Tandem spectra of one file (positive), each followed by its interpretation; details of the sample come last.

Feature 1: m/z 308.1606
291.135=100.0 C15H19N2O4+
290.145=98.5
120.081=82.0 C8H10N+
290.104=70.6
276.121=67.8
290.176=57.1
181.086=47.1 C10H13O3+
262.105=42.8
180.102=41.1 C10H14NO2+
83.061=40.5 C4H7N2+
139.039=38.7 C7H7O3+
231.113=37.1 C13H15N2O2+
84.045=33.3 C4H6NO+
208.133=32.9 C12H18NO2+
Likely formula C15H21N3O4 ([M+H]+, ion C15H22N3O4+). Likely class: Carboxylic acids and derivatives. Estimated probability 0.91. tR 230 s.
Candidates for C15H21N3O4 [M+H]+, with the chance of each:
  0.16 COC(=O)C(Cc1ccccc1)NC(=O)C(N)CCC(N)=O (in silico)
  0.84 something else

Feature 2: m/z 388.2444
176.092=100.0 C7H14NO4+
86.097=51.5 C5H12N+
185.165=42.8 C10H21N2O+
144.066=38.4 C6H10NO3+
116.071=25.0 C5H10NO2+
353.123=18.3
84.045=17.9 C4H6NO+
307.118=11.9
335.112=11.1
213.160=10.5 C11H21N2O2+
325.128=10.5
158.081=10.0 C7H12NO3+
293.102=9.7
335.150=9.2
Likely formula C18H33N3O6 ([M+H]+, ion C18H34N3O6+). Estimated probability 0.99. tR 269 s.

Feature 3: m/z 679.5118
679.512=100.0 precursor
114.092=58.3 C6H12NO+
209.165=44.1 C12H21N2O+
661.501=36.2 C36H65N6O5+
322.250=29.5 C18H32N3O2+
228.159=22.2 C12H22NO3+
96.081=17.8 C6H10N+
435.333=14.0
548.419=11.8 C30H54N5O4+
341.243=10.7 C16H31N5O3+•
226.192=8.7 C12H24N3O+
566.429=7.3 C30H56N5O5+
86.097=6.7 C5H12N+
227.177=6.5 C12H23N2O2+
Ion formula C36H67N6O6+; adduct and structure open. Estimated probability 0.90. tR 315 s.

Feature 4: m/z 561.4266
561.427=100.0 precursor
543.416=22.8 C33H55N2O4+
264.232=19.2 C17H30NO+
246.222=7.5 C17H28N+
526.389=6.8
525.405=4.9 C33H53N2O3+
508.378=2.9
140.107=2.4 C8H14NO+
96.081=2.2 C6H10N+
153.115=2.0
321.254=1.9
133.101=1.6 C10H13+
119.086=1.4 C9H11+
262.217=1.3 C17H28NO+
Ion formula C33H57N2O5+; adduct and structure open. Estimated probability 1.00. tR 339 s.

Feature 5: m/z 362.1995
298.201=100.0 C16H28NO4+
362.199=14.8 precursor
110.060=14.0 C6H8NO+
280.191=12.2 C16H26NO3+
118.050=8.7 C4H8NO3+
100.040=7.6 C4H6NO2+
192.069=7.4 C7H14NO3S+
344.189=6.9
128.071=4.8 C6H10NO2+
210.080=4.3 C7H16NO4S+
238.180=2.6
262.181=2.5
267.122=1.9
129.055=1.9
C17H32NO5S+ fits the precursor and fragments; [M+H]+ of C17H31NO5S. Structure not assigned. tR 370 s.

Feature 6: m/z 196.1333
178.123=100.0 C11H16NO+
196.133=71.7 precursor
150.091=11.0 C9H12NO+
136.075=4.2 C8H10NO+
136.085=4.0
164.069=3.5
105.070=3.2 C8H9+
150.127=3.0
133.065=2.6
107.086=2.6
154.087=2.4
122.097=2.4
108.081=2.1
95.086=2.1
Level 3: related to the [M+H]+ ion of Dimetofrine, CNCC(O)c1cc(OC)c(O)c(OC)c1, with -O2 (-31.9898 Da). That gives C11H17NO2 ([M+H]+). The formula is firmer than the structure. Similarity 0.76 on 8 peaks. tR 373 s.

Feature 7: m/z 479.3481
479.349=100.0 precursor
447.322=63.1 C26H43N2O4+
184.133=36.3 C10H18NO2+
429.312=32.1 C26H41N2O3+
107.086=9.4 C8H11+
210.149=8.4 C12H20NO2+
105.070=8.0 C8H9+
133.101=7.9 C10H13+
119.086=7.6 C9H11+
93.070=7.4 C7H9+
170.118=7.4 C9H16NO2+
95.086=7.3 C7H11+
81.071=6.5 C6H9+
161.132=6.5 C12H17+
Likely formula C27H46N2O5 ([M+H]+, ion C27H47N2O5+). Estimated probability 0.96. tR 400 s.

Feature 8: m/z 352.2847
352.285=100.0 precursor
290.284=40.1 C20H36N+
306.279=38.8 C20H36NO+
84.081=18.8 C5H10N+
335.149=13.5
317.139=9.8
317.175=6.6
289.144=6.4
334.274=6.2 C21H36NO2+
335.186=6.1
320.114=5.1
334.234=4.4
343.232=4.0
119.086=3.9 C9H11+
Ion formula C21H38NO3+; adduct and structure open. Estimated probability 1.00. tR 407 s.

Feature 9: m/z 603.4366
603.437=100.0 precursor
585.427=35.3 C35H57N2O5+
264.232=24.2 C17H30NO+
246.222=14.4 C17H28N+
567.417=9.4 C35H55N2O4+
357.182=3.9
508.382=3.3
153.115=2.9
119.086=2.5 C9H11+
140.107=2.4 C8H14NO+
81.071=2.4 C6H9+
133.102=2.4 C10H13+
96.081=2.3 C6H10N+
105.071=2.3 C8H9+
Ion formula C35H59N2O6+; adduct and structure open. Estimated probability 0.98. tR 423 s.

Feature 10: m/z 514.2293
182.154=100.0 C11H20NO+
387.143=71.4
327.124=64.8
447.160=59.4
496.346=58.4
419.170=58.4 C22H27O8+
401.156=58.1
109.065=56.8 C7H9O+
465.177=53.1 C23H29O10+
95.050=51.9 C6H7O+
93.071=50.4 C7H9+
341.140=50.3
299.130=49.8
177.091=49.7 C11H13O2+
Ion formula C24H36NO11+; adduct and structure open. Estimated probability 0.97. tR 433 s.

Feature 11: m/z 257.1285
257.128=100.0 precursor
229.098=56.2 C13H13N2O2+
242.105=55.1 C14H14N2O2+•
229.134=54.9 C14H17N2O+
228.089=40.3
179.107=24.3 C11H15O2+
212.107=17.7 C14H14NO+
207.102=16.2
201.103=15.7 C12H13N2O+
165.091=13.9 C10H13O2+
197.082=13.1
200.094=12.9 C12H12N2O+•
241.097=12.2 C14H13N2O2+
119.086=11.8 C9H11+
Ion formula C15H17N2O2+; adduct and structure open. Estimated probability 1.00. tR 440 s.

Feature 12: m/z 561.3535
561.354=100.0 precursor
543.344=45.9 C31H47N2O6+
525.333=10.2 C31H45N2O5+
525.406=8.7
95.050=5.0 C6H7O+
105.071=4.9 C8H9+
121.065=4.4 C8H9O+
109.065=4.3 C7H9O+
81.070=4.3 C6H9+
123.081=4.0 C8H11O+
93.070=4.0 C7H9+
145.102=4.0 C11H13+
529.213=3.8
107.086=3.5 C8H11+
Likely formula C31H48N2O7 ([M+H]+, ion C31H49N2O7+). Estimated probability 0.77. tR 447 s.

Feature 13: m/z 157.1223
157.122=100.0 precursor
97.065=22.2 C6H9O+
85.102=15.4 C6H13+
113.096=6.2 C7H13O+
142.078=5.6
129.091=5.3 C7H13O2+
95.086=5.3 C7H11+
129.070=3.7
111.081=3.0 C7H11O+
87.081=2.8 C5H11O+
79.055=1.8 C6H7+
97.029=1.5
125.060=1.4
111.117=1.3 C8H15+
Ion formula C9H17O2+; adduct and structure open. Estimated probability 1.00. tR 474 s.

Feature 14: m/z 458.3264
426.301=100.0 C27H40NO3+
151.112=81.6 C10H15O+
458.327=59.0 precursor
408.290=41.8 C27H38NO2+
270.185=20.7 C18H24NO+
258.185=20.7 C17H24NO+
292.227=11.5 C18H30NO2+
409.142=9.1
391.179=8.0
349.166=7.3
81.071=7.1 C6H9+
189.091=6.3 C12H13O2+
119.086=6.2 C9H11+
331.155=5.9
Ion formula C28H44NO4+; adduct and structure open. Estimated probability 0.97. tR 481 s.

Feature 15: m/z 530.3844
530.385=100.0 precursor
512.374=39.7 C32H50NO4+
110.097=37.5 C7H12N+
162.128=9.6 C11H16N+
81.071=8.7 C6H9+
249.112=7.1
145.101=6.6 C11H13+
167.071=6.3 C9H11O3+
133.102=6.3 C10H13+
105.070=6.1 C8H9+
109.065=5.9 C7H9O+
95.086=5.9 C7H11+
151.076=5.8 C9H11O2+
163.136=5.7 C11H17N+•
Ion formula C32H52NO5+; adduct and structure open. Estimated probability 1.00. tR 484 s.

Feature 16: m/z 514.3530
514.353=100.0 precursor
496.343=29.3 C31H46NO4+
216.175=12.9 C15H22N+
478.332=9.3 C31H44NO3+
452.352=8.0 C30H46NO2+
166.123=5.4 C10H16NO+
434.341=3.1 C27H46O4+•
105.070=2.5 C8H9+
147.117=2.2 C11H15+
110.097=1.7 C7H12N+
465.169=1.7
145.101=1.6 C11H13+
95.050=1.3 C6H7O+
447.213=1.3
Ion formula C31H48NO5+; adduct and structure open. Estimated probability 0.97. tR 490 s.

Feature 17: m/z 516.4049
127.039=100.0 C6H7O3+
145.050=56.5 C6H9O4+
516.405=52.7 precursor
87.008=10.7 C3H3O3+
498.394=9.9 C32H52NO3+
454.405=9.4 C31H52NO+
456.384=5.0 C30H50NO2+
128.043=3.4
207.069=3.1
152.143=2.4
101.060=2.1
146.053=2.0
249.078=1.4
182.154=1.3
Precursor ion composition C32H54NO4+; no structure assigned. tR 495 s.

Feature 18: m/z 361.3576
361.358=100.0 precursor
81.071=87.8 C6H9+
301.900=38.1
140.144=29.6 C9H18N+
95.086=24.8 C7H11+
157.170=17.7 C9H21N2+
290.284=13.9 C20H36N+
222.982=13.1
137.133=12.7 C10H17+
84.081=11.6 C5H10N+
220.984=10.6
121.101=9.5 C9H13+
93.070=7.8 C7H9+
79.055=6.9 C6H7+
Likely formula C24H44N2 ([M+H]+, ion C24H45N2+). Estimated probability 0.93. tR 497 s.
Candidates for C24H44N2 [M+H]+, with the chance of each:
  0.21 CC(C)=CCCC(C)=CCCC(C)=CCN(CC=C(C)C)CCCCN (in silico)
  0.79 something else

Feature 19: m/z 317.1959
111.044=100.0 C6H7O2+
129.055=86.9 C6H9O3+
101.060=84.7 C5H9O2+
153.128=72.4 C10H17O+
135.117=57.1 C10H15+
147.066=42.8 C6H11O4+
171.138=37.9 C10H19O2+
285.149=27.1
107.086=23.6 C8H11+
83.050=23.1 C5H7O+
97.065=17.7 C6H9O+
95.086=16.9 C7H11+
281.177=15.7
93.070=15.4 C7H9+
Likely formula C16H28O6 ([M+H]+, ion C16H29O6+). Estimated probability 0.95. tR 511 s.

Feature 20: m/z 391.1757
149.023=100.0 C8H5O3+
359.149=39.3
391.172=11.9 precursor
299.128=10.6 C18H19O4+
327.123=9.5 C19H19O5+
225.091=8.7 C15H13O2+
267.102=8.4
167.034=7.6 C8H7O4+
239.107=6.6 C16H15O2+
197.096=5.4 C14H13O+
257.117=5.0 C16H17O3+
285.112=4.1
211.112=4.1 C15H15O+
253.122=4.1 C17H17O2+
Ion formula C21H27O7+; adduct and structure open. Possibly formed in the source. Estimated probability 0.99. tR 515 s.

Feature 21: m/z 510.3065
182.154=100.0 C11H20NO+
492.291=49.6
474.287=41.9 C27H40NO6+
121.065=38.0 C8H9O+
135.081=29.0 C9H11O+
95.086=25.1 C7H11+
107.086=24.1 C8H11+
93.070=22.8 C7H9+
81.071=22.7 C6H9+
105.070=22.7 C8H9+
133.102=21.4 C10H13+
109.065=21.3 C7H9O+
159.117=21.2 C12H15+
119.086=21.1 C9H11+
Ion formula C27H44NO8+; adduct and structure open. Estimated probability 1.00. tR 522 s.

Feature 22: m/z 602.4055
602.406=100.0 precursor
498.395=61.2 C32H52NO3+
558.416=30.3 C34H56NO5+
436.395=25.7 C31H50N+
480.384=18.7 C32H50NO2+
540.406=15.1 C34H54NO4+
184.074=11.3 C9H12O4+•
496.413=11.2
152.144=9.3 C10H18N+
584.398=9.1 C35H54NO6+
438.375=8.6 C30H48NO+
182.154=7.4 C11H20NO+
224.165=6.2 C13H22NO2+
93.071=6.2 C7H9+
Tentative composition C35H56NO7+. Estimated probability 0.84. tR 529 s.

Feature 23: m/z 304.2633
304.263=100.0 precursor
138.128=22.2 C9H16N+
124.112=10.6 C8H14N+
86.061=6.2 C4H8NO+
114.092=5.2 C6H12NO+
109.065=4.4 C7H9O+
295.204=3.6
107.086=3.0 C8H11+
95.086=2.9 C7H11+
98.061=2.8 C5H8NO+
81.070=2.8 C6H9+
93.070=2.6 C7H9+
135.081=2.5 C9H11O+
195.102=2.3
Likely formula C20H33NO ([M+H]+, ion C20H34NO+). Estimated probability 0.81. tR 535 s.

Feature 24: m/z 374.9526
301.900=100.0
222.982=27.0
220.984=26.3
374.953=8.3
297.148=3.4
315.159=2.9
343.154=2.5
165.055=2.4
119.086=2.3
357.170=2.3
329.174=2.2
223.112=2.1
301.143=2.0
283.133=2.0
No annotation. tR 537 s.

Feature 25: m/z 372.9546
299.902=100.0 C10H8Br2N+
220.984=54.0 C10H8BrN+•
158.118=10.3
372.955=9.1 precursor
93.071=9.0 C7H9+
119.086=8.8 C9H11+
81.070=8.3 C6H9+
95.086=8.0 C7H11+
226.217=7.9
328.250=7.5
105.070=7.5 C8H9+
133.101=7.4 C10H13+
355.191=7.0
107.086=6.7 C8H11+
Likely formula C13H14Br2N2O ([M+H]+, ion C13H15Br2N2O+). Likely class: Indoles and derivatives. Estimated probability 0.96. tR 538 s.

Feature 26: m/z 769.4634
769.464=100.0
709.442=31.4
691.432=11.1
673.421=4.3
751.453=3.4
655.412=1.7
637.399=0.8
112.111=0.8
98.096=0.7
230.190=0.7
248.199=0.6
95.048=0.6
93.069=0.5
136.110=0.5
Unknown. tR 540 s.

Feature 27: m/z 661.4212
192.138=100.0
661.422=12.8 precursor
162.128=12.1 C11H16N+
95.086=6.3 C7H11+
174.128=6.3 C12H16N+
643.411=4.1 C33H52FN8O4+
98.060=1.4
164.107=1.3
Level 4: C33H53FN8O5 | [M+H]+. tR 545 s.

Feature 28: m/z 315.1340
241.097=100.0 C14H13N2O2+
283.108=36.5 C16H15N2O3+
135.081=6.8 C9H11O+
205.123=5.7 C13H17O2+
187.112=4.6 C13H15O+
265.144=4.5
297.185=4.5
145.101=4.2 C11H13+
213.102=4.0 C13H13N2O+
107.086=4.0
233.118=4.0
255.138=4.0
215.107=3.8
315.130=3.7
Likely formula C17H18N2O4 ([M+H]+, ion C17H19N2O4+). Estimated probability 0.91. tR 550 s.

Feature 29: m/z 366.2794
349.277=100.0 C25H35N+•
308.237=58.7 C22H30N+
334.253=47.5 C24H32N+
366.279=38.4 precursor
348.269=21.0
306.222=15.2 C22H28N+
321.245=13.9 C23H31N+•
331.191=11.4
280.206=9.6 C20H26N+
320.237=9.3
202.159=8.4 C14H20N+
294.221=8.2
190.159=7.2 C13H20N+
162.128=7.0 C11H16N+
Likely formula C25H35NO ([M+H]+, ion C25H36NO+). Estimated probability 0.90. tR 556 s.
Candidates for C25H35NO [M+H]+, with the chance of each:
  0.13 CC1=C2CC34CCC(C)C2(CC1)C3(C)CC#CCC1CCCC12C[N+]2([O-])C4 (in silico)
  0.87 something else

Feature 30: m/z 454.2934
184.074=100.0 C5H15NO4P+
104.107=85.5 C5H14NO+
199.034=33.2
217.045=22.0
86.097=18.9 C5H12N+
183.057=18.0
454.291=16.9 precursor
119.086=14.0 C9H11+
181.068=10.6
163.058=8.5
436.282=8.4 C21H43NO6P+
419.093=8.3
147.081=7.6 C10H11O+
125.000=7.1 C2H6O4P+
Fragments are those of a lysophosphatidylcholine. Mass fits LPC 13:0, C21H44NO7P, as [M+H]+. tR 561 s.

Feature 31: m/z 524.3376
524.338=100.0 precursor
276.196=17.0 C17H26NO2+
184.074=11.1 C9H12O4+•
104.107=8.9 C5H14NO+
382.275=7.0 C25H36NO2+
148.112=5.7 C10H14N+
258.186=5.6 C17H24NO+
506.326=5.2
176.144=3.0 C12H18N+
160.112=2.9 C11H14N+
149.120=2.6 C10H15N+•
162.128=2.5 C11H16N+
105.070=2.2 C8H9+
107.086=2.1 C8H11+
Level 4: C32H46NO5+. tR 563 s.

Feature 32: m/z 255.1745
255.175=100.0 precursor
197.133=61.6 C15H17+
163.112=33.3 C11H15O+
237.186=30.2
213.164=29.0 C16H21+
195.117=26.0 C15H15+
191.107=25.7
211.148=24.5 C16H19+
169.101=22.5 C13H13+
135.081=22.3 C9H11O+
107.086=21.9 C8H11+
119.086=21.8 C9H11+
171.117=20.4 C13H15+
121.101=20.2 C9H13+
Ion formula C18H23O+; adduct and structure open. Estimated probability 0.99. tR 568 s.

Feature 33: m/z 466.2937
184.073=100.0 C5H15NO4P+
104.107=86.8 C5H14NO+
84.081=20.2 C5H10N+
86.097=19.1 C5H12N+
466.293=17.3 precursor
430.424=17.0
417.191=9.4
448.283=8.7 C22H43NO6P+
277.272=8.7
125.000=8.3 C2H6O4P+
339.159=7.1
399.180=7.1
371.185=6.4
357.170=6.2
Level 3: LPC 14:1 | C22H44NO7P | [M+H]+. tR 569 s.

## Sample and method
Source given for the study: environmental samples
Instrument: Q Exactive
This injection: setting: California Current Ecosystem, open ocean; extract: solid-phase extraction, PPL cartridge; material: seawater dissolved organic matter
Data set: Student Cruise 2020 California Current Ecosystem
